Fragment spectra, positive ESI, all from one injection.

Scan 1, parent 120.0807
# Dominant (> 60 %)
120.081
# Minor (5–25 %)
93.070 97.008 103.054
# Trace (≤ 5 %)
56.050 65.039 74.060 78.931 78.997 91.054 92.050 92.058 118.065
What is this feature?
Ion formula C8H10N+; adduct and structure open. (p = 1.00). Retention time: 510 s.
Assigned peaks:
  56.050 = C3H6N+ (C5H4 lost)
  65.039 = C5H5+ (C3H5N lost)
  91.054 = C7H7+ (CH3N lost)
  92.050 = C6H6N+ (C2H4 lost)
  93.070 = C7H9+ (HCN lost)
  103.054 = C8H7+ (NH3 lost)
  120.081 = C8H10N+ precursor

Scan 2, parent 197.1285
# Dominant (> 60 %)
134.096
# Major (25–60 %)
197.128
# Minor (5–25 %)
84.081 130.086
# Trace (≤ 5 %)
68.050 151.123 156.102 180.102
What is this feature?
Ion formula C10H17N2O2+; adduct and structure open. (p = 1.00). Retention time: 517 s.
Assigned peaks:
  84.081 = C5H10N+
  130.086 = C6H12NO2+ (C4H5N lost)
  134.096 = C9H12N+ (CH5NO2 lost)
  197.128 = C10H17N2O2+ precursor

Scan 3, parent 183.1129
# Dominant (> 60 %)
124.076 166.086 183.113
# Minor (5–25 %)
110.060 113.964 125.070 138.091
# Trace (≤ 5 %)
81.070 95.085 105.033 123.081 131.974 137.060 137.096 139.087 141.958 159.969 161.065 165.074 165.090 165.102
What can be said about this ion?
Ion formula C9H15N2O2+; adduct and structure open. (p = 1.00). Retention time: 528 s.
Assigned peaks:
  110.060 = C6H8NO+ (C3H7NO lost)
  124.076 = C7H10NO+ (C2H5NO lost)
  125.070 = C6H9N2O+ (C3H6O lost)
  138.091 = C8H12NO+ (CH3NO lost)
  165.102 = C9H13N2O+ (H2O lost)
  166.086 = C9H12NO2+ (NH3 lost)
  183.113 = C9H15N2O2+ precursor

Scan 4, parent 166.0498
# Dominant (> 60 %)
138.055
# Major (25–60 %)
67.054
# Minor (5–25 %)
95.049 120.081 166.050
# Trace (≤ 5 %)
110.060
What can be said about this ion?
Ion formula C8H8NO3+; adduct and structure open. (p = 0.99). Retention time: 529 s.
Assigned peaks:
  67.054 = C5H7+ (C3HNO3 lost)
  95.049 = C6H7O+ (C2HNO2 lost)
  138.055 = C7H8NO2+ (CO lost)
  166.050 = C8H8NO3+ precursor

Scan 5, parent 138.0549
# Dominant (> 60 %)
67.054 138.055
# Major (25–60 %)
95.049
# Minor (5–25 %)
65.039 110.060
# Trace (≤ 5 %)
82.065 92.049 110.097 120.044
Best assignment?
Ion formula C7H8NO2+; adduct and structure open. (p = 1.00). Retention time: 529 s.
Assigned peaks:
  65.039 = C5H5+ (C2H3NO2 lost)
  67.054 = C5H7+ (C2HNO2 lost)
  92.049 = C6H6N+ (CH2O2 lost)
  95.049 = C6H7O+ (HNCO lost)
  110.060 = C6H8NO+ (CO lost)
  120.044 = C7H6NO+ (H2O lost)
  138.055 = C7H8NO2+ precursor

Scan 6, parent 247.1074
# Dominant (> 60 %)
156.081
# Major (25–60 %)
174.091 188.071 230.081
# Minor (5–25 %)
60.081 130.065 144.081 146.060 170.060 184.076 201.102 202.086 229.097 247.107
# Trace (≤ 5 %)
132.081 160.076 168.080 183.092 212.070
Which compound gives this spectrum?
Likely formula C13H14N2O3 ([M+H]+, ion C13H15N2O3+). (p = 0.94). Retention time: 530 s.
Ranked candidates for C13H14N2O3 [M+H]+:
  43% O=C(O)C1Cc2c([nH]c3ccccc23)C(CO)N1
  4% 2-amino-5-(1H-indol-3-yl)-4-oxopentanoic acid, NC(CC(=O)Cc1c[nH]c2ccccc12)C(=O)O
  53% none of these
Assigned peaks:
  60.081 = C3H10N+
  130.065 = C9H8N+
  132.081 = C9H10N+
  144.081 = C10H10N+
  146.060 = C9H8NO+
  156.081 = C11H10N+ (C2H5NO3 lost)
  160.076 = C10H10NO+ (C3H5NO2 lost)
  168.080 = C12H10N+ (CH5NO3 lost)
  170.060 = C11H8NO+ (C2H7NO2 lost)
  174.091 = C11H12NO+ (C2H3NO2 lost)
  184.076 = C12H10NO+ (CH5NO2 lost)
  188.071 = C11H10NO2+ (C2H5NO lost)
  201.102 = C12H13N2O+ (CH2O2 lost)
  202.086 = C12H12NO2+ (CH3NO lost)
  212.070 = C13H10NO2+ (H2O + NH3 lost)
  229.097 = C13H13N2O2+ (H2O lost)
  230.081 = C13H12NO3+ (NH3 lost)
  247.107 = C13H15N2O3+ precursor

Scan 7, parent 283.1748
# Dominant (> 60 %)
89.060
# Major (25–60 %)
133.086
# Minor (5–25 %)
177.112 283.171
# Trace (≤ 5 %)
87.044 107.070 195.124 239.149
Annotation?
Putatively Hexaethylene glycol (C12H26O7, [M+H]+): C(O)COCCOCCOCCOCCOCCO A positional isomer or stereoisomer could give the same spectrum. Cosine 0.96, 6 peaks. Retention time: 531 s.
Assigned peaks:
  87.044 = C4H7O2+
  89.060 = C4H9O2+
  133.086 = C6H13O3+
  177.112 = C8H17O4+
  239.149 = C10H23O6+ (C2H4O lost)

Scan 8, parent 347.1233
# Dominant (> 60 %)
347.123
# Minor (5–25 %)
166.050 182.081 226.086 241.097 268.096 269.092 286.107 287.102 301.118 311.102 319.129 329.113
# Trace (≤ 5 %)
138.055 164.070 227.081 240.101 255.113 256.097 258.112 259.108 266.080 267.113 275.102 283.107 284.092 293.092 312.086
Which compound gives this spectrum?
Likely formula C17H18N2O6 ([M+H]+, ion C17H19N2O6+). (p = 0.81). Retention time: 541 s.
Assigned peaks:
  138.055 = C7H8NO2+
  164.070 = C9H10NO2+
  166.050 = C8H8NO3+
  182.081 = C9H12NO3+
  226.086 = C14H12NO2+
  240.101 = C15H14NO2+
  241.097 = C14H13N2O2+
  255.113 = C15H15N2O2+ (C2H4O4 lost)
  256.097 = C15H14NO3+ (C2H5NO3 lost)
  258.112 = C15H16NO3+ (C2H3NO3 lost)
  259.108 = C14H15N2O3+ (C3H4O3 lost)
  266.080 = C16H12NO3+ (CH7NO3 lost)
  267.113 = C16H15N2O2+ (CH4O4 lost)
  268.096 = C16H14NO3+ (CH5NO3 lost)
  269.092 = C15H13N2O3+ (C2H6O3 lost)
  283.107 = C16H15N2O3+ (CH2O2 + H2O lost)
  284.092 = C16H14NO4+ (CH5NO2 lost)
  286.107 = C16H16NO4+ (CH3NO2 lost)
  287.102 = C15H15N2O4+ (C2H4O2 lost)
  293.092 = C17H13N2O3+ (3 H2O lost)
  301.118 = C16H17N2O4+ (CH2O2 lost)
  311.102 = C17H15N2O4+ (2 H2O lost)
  312.086 = C17H14NO5+ (H2O + NH3 lost)
  319.129 = C16H19N2O5+ (CO lost)
  329.113 = C17H17N2O5+ (H2O lost)
  347.123 = C17H19N2O6+ precursor

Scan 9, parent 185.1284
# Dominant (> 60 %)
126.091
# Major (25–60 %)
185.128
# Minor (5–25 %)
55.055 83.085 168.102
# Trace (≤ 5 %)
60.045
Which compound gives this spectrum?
Ion formula C9H17N2O2+; adduct and structure open. (p = 0.94). Retention time: 542 s.
Assigned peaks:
  55.055 = C4H7+
  83.085 = C6H11+
  126.091 = C7H12NO+ (C2H5NO lost)
  168.102 = C9H14NO2+ (NH3 lost)
  185.128 = C9H17N2O2+ precursor

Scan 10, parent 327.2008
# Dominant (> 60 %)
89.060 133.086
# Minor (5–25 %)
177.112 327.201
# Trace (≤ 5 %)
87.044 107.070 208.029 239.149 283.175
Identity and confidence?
[M+H]+ of C14H30O8: heptaethylene glycol, OCCOCCOCCOCCOCCOCCOCCO. (p = 0.98). Retention time: 547 s.
Ranked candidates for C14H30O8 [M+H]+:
  98% heptaethylene glycol, OCCOCCOCCOCCOCCOCCOCCO
  2% none of these
Assigned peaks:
  89.060 = C4H9O2+
  133.086 = C6H13O3+
  177.112 = C8H17O4+
  327.201 = C14H31O8+ precursor

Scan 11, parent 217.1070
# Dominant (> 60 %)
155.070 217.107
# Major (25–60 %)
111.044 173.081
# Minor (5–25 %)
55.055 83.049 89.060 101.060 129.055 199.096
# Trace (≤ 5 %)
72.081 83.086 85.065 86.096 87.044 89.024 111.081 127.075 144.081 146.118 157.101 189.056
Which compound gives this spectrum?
Ion formula C10H17O5+; adduct and structure open. (p = 0.99). Retention time: 553 s.
Assigned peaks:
  55.055 = C4H7+
  83.049 = C5H7O+
  83.086 = C6H11+
  85.065 = C5H9O+
  89.060 = C4H9O2+
  101.060 = C5H9O2+
  111.044 = C6H7O2+
  129.055 = C6H9O3+ (C4H8O2 lost)
  155.070 = C8H11O3+ (C2H6O2 lost)
  173.081 = C8H13O4+ (C2H4O lost)
  199.096 = C10H15O4+ (H2O lost)
  217.107 = C10H17O5+ precursor

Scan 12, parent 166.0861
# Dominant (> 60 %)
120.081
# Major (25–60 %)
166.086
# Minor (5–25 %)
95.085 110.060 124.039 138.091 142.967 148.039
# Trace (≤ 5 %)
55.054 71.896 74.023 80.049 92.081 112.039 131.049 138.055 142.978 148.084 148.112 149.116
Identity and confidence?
Ion formula C9H12NO2+; adduct and structure open. (p = 1.00). Retention time: 555 s.
Ranked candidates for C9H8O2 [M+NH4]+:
  30% Cinnamic acid, O=C(O)C=Cc1ccccc1
  70% none of these
Assigned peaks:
  95.085 = C7H11+ (C2HNO2 lost)
  110.060 = C6H8NO+ (C3H4O lost)
  120.081 = C8H10N+ (CH2O2 lost)
  124.039 = C6H6NO2+ (C3H6 lost)
  138.091 = C8H12NO+ (CO lost)
  166.086 = C9H12NO2+ precursor

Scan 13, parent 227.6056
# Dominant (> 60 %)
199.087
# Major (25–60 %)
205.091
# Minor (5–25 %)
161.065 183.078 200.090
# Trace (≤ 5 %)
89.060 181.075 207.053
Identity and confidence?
No confident match or formula. Retention time: 563 s.

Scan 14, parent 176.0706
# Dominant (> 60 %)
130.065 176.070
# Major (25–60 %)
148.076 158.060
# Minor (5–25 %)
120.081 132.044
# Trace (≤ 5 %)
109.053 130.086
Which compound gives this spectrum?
Likely formula C10H9NO2 ([M+H]+, ion C10H10NO2+). (p = 0.94). Retention time: 568 s.
Assigned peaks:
  120.081 = C8H10N+ (C2O2 lost)
  130.065 = C9H8N+ (CH2O2 lost)
  132.044 = C8H6NO+ (C2H4O lost)
  148.076 = C9H10NO+ (CO lost)
  158.060 = C10H8NO+ (H2O lost)
  176.070 = C10H10NO2+ precursor

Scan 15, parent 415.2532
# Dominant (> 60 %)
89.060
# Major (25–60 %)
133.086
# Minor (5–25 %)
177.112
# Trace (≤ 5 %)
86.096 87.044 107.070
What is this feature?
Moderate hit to Nonaethylene glycol, C(COCCOCCOCCOCCOCCOCCO)OCCOCCO; C18H38O10 as [M+H]+. The formula is firmer than the structure. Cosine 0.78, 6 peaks. Retention time: 579 s.
Assigned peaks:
  87.044 = C4H7O2+
  89.060 = C4H9O2+
  107.070 = C4H11O3+
  133.086 = C6H13O3+
  177.112 = C8H17O4+

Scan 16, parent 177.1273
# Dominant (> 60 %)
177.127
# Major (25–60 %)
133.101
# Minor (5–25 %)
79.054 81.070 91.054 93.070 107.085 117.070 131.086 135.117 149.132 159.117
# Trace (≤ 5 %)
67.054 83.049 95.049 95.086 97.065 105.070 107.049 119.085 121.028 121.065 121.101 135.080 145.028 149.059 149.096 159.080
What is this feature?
Ion formula C12H17O+; adduct and structure open. (p = 1.00). Retention time: 588 s.
Assigned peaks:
  67.054 = C5H7+
  79.054 = C6H7+ (C6H10O lost)
  81.070 = C6H9+ (C6H8O lost)
  83.049 = C5H7O+ (C7H10 lost)
  91.054 = C7H7+ (C5H10O lost)
  93.070 = C7H9+ (C5H8O lost)
  95.049 = C6H7O+ (C6H10 lost)
  95.086 = C7H11+ (C5H6O lost)
  97.065 = C6H9O+ (C6H8 lost)
  105.070 = C8H9+ (C4H8O lost)
  107.085 = C8H11+ (C4H6O lost)
  117.070 = C9H9+ (C3H8O lost)
  119.085 = C9H11+ (C3H6O lost)
  121.065 = C8H9O+ (C4H8 lost)
  121.101 = C9H13+ (C3H4O lost)
  131.086 = C10H11+ (C2H6O lost)
  133.101 = C10H13+ (C2H4O lost)
  135.080 = C9H11O+ (C3H6 lost)
  135.117 = C10H15+ (C2H2O lost)
  149.096 = C10H13O+ (C2H4 lost)
  149.132 = C11H17+ (CO lost)
  159.117 = C12H15+ (H2O lost)
  177.127 = C12H17O+ precursor

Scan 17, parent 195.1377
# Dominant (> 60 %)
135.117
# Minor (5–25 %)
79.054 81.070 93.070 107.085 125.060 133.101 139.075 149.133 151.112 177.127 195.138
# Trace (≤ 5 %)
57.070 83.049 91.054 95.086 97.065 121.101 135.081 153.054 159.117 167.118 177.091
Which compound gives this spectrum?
Ion formula C12H19O2+; adduct and structure open. (p = 1.00). Retention time: 596 s.
Assigned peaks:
  79.054 = C6H7+
  81.070 = C6H9+
  93.070 = C7H9+
  107.085 = C8H11+ (C4H8O2 lost)
  125.060 = C7H9O2+ (C5H10 lost)
  133.101 = C10H13+ (C2H6O2 lost)
  135.117 = C10H15+ (C2H4O2 lost)
  139.075 = C8H11O2+ (C4H8 lost)
  149.133 = C11H17+ (CH2O2 lost)
  151.112 = C10H15O+ (C2H4O lost)
  159.117 = C12H15+ (2 H2O lost)
  177.127 = C12H17O+ (H2O lost)
  195.138 = C12H19O2+ precursor

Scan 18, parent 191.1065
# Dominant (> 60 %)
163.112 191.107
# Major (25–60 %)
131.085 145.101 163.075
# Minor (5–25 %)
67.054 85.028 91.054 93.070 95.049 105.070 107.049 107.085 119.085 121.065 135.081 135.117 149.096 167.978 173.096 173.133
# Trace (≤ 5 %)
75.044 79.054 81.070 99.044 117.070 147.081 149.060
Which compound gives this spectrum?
Ion formula C12H15O2+; adduct and structure open. (p = 1.00). Retention time: 600 s.
Assigned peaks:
  67.054 = C5H7+
  81.070 = C6H9+
  85.028 = C4H5O2+
  91.054 = C7H7+
  93.070 = C7H9+ (C5H6O2 lost)
  95.049 = C6H7O+ (C6H8O lost)
  105.070 = C8H9+ (C4H6O2 lost)
  107.049 = C7H7O+ (C5H8O lost)
  107.085 = C8H11+ (C4H4O2 lost)
  117.070 = C9H9+ (C3H6O2 lost)
  119.085 = C9H11+ (C3H4O2 lost)
  121.065 = C8H9O+ (C4H6O lost)
  131.085 = C10H11+ (C2H4O2 lost)
  135.081 = C9H11O+ (C3H4O lost)
  135.117 = C10H15+ (C2O2 lost)
  145.101 = C11H13+ (CH2O2 lost)
  147.081 = C10H11O+ (C2H4O lost)
  149.060 = C9H9O2+ (C3H6 lost)
  149.096 = C10H13O+ (C2H2O lost)
  163.075 = C10H11O2+ (C2H4 lost)
  163.112 = C11H15O+ (CO lost)
  173.096 = C12H13O+ (H2O lost)
  191.107 = C12H15O2+ precursor

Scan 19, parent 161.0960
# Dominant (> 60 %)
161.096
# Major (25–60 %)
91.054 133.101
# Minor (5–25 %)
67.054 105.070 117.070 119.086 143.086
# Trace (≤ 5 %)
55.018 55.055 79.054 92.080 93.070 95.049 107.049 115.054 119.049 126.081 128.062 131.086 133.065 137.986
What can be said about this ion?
Ion formula C11H13O+; adduct and structure open. (p = 1.00). Retention time: 601 s.
Assigned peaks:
  55.018 = C3H3O+
  55.055 = C4H7+
  67.054 = C5H7+ (C6H6O lost)
  79.054 = C6H7+ (C5H6O lost)
  91.054 = C7H7+ (C4H6O lost)
  95.049 = C6H7O+ (C5H6 lost)
  105.070 = C8H9+ (C3H4O lost)
  107.049 = C7H7O+ (C4H6 lost)
  115.054 = C9H7+ (C2H6O lost)
  117.070 = C9H9+ (C2H4O lost)
  119.086 = C9H11+ (C2H2O lost)
  131.086 = C10H11+ (CH2O lost)
  133.065 = C9H9O+ (C2H4 lost)
  133.101 = C10H13+ (CO lost)
  143.086 = C11H11+ (H2O lost)
  161.096 = C11H13O+ precursor

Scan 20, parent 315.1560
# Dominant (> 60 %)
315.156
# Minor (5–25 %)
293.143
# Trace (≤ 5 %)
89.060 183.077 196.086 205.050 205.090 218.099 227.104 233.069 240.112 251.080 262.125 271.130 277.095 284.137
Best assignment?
No confident match or formula. Retention time: 602 s.

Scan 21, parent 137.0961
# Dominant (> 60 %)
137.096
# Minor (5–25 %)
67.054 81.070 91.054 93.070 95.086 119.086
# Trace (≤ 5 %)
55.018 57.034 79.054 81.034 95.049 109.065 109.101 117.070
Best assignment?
Ion formula C9H13O+; adduct and structure open. (p = 0.99). Retention time: 604 s.
Assigned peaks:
  55.018 = C3H3O+ (C6H10 lost)
  67.054 = C5H7+ (C4H6O lost)
  79.054 = C6H7+ (C3H6O lost)
  81.070 = C6H9+ (C3H4O lost)
  91.054 = C7H7+ (C2H6O lost)
  93.070 = C7H9+ (C2H4O lost)
  95.049 = C6H7O+ (C3H6 lost)
  95.086 = C7H11+ (C2H2O lost)
  109.065 = C7H9O+ (C2H4 lost)
  109.101 = C8H13+ (CO lost)
  119.086 = C9H11+ (H2O lost)
  137.096 = C9H13O+ precursor

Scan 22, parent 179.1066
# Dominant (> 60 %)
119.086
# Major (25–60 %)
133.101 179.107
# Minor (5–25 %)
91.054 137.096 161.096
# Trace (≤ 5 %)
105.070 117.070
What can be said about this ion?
Ion formula C11H15O2+; adduct and structure open. (p = 1.00). Retention time: 606 s.
Assigned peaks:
  91.054 = C7H7+ (C4H8O2 lost)
  117.070 = C9H9+ (C2H6O2 lost)
  119.086 = C9H11+ (C2H4O2 lost)
  133.101 = C10H13+ (CH2O2 lost)
  137.096 = C9H13O+ (C2H2O lost)
  161.096 = C11H13O+ (H2O lost)
  179.107 = C11H15O2+ precursor

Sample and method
Sample origin: Homo sapiens
This injection: method: LC-MS/MS positive, data-dependent MS2 setting IE1; material: stool; treatment: vegan diet; extract: wet
Title: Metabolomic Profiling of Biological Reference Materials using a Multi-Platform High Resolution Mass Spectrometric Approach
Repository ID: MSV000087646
